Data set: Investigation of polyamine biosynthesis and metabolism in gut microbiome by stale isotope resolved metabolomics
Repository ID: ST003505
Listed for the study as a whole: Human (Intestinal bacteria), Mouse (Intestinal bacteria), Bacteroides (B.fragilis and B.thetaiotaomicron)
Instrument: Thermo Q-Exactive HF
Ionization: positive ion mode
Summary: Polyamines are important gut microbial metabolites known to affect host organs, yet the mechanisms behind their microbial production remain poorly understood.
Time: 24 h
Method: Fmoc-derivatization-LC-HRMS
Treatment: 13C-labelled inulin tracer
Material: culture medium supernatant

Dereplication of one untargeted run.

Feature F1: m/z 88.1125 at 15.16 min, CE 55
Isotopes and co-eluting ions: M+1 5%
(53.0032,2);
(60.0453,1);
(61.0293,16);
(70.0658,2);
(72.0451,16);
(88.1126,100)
Not annotated.

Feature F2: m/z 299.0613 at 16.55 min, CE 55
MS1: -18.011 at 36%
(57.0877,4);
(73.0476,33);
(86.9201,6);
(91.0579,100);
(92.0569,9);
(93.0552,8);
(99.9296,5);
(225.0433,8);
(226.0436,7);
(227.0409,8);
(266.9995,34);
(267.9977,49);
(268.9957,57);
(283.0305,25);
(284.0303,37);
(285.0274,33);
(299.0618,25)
No confident match or formula.

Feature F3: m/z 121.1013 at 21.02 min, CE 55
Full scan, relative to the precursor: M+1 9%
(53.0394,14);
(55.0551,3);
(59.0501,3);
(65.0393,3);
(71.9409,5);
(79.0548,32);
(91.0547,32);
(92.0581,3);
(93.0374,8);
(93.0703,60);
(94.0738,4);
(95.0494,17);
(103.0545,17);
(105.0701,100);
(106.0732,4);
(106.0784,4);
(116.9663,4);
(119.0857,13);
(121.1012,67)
Ion formula C9H13+; adduct and structure open. Class: Benzene and substituted derivatives. Confidence 1.00.
Fragment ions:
- 53.0394: C4H5+ loss of C5H8
- 79.0548: C6H7+ loss of C3H6
- 91.0547: C7H7+ loss of C2H6
- 93.0703: C7H9+ loss of C2H4
- 105.0701: C8H9+ loss of CH4
- 121.1012: C9H13+ (precursor)

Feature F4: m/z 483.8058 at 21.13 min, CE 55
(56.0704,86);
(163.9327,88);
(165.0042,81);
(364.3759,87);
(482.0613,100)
No annotation.

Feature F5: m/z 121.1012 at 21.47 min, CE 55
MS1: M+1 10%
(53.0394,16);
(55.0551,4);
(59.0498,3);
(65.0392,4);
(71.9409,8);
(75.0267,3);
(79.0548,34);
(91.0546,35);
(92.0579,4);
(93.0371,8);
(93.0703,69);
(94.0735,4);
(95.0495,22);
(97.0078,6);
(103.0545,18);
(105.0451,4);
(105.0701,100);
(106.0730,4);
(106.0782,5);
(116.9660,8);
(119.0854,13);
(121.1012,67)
Ion formula C9H13+; adduct and structure open. Class: Benzene and substituted derivatives. Confidence 1.00.
Fragment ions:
- 53.0394: C4H5+ loss of C5H8
- 55.0551: C4H7+ loss of C5H6
- 65.0392: C5H5+ loss of C4H8
- 79.0548: C6H7+ loss of C3H6
- 91.0546: C7H7+ loss of C2H6
- 93.0703: C7H9+ loss of C2H4
- 105.0701: C8H9+ loss of CH4
- 121.1012: C9H13+ (precursor)
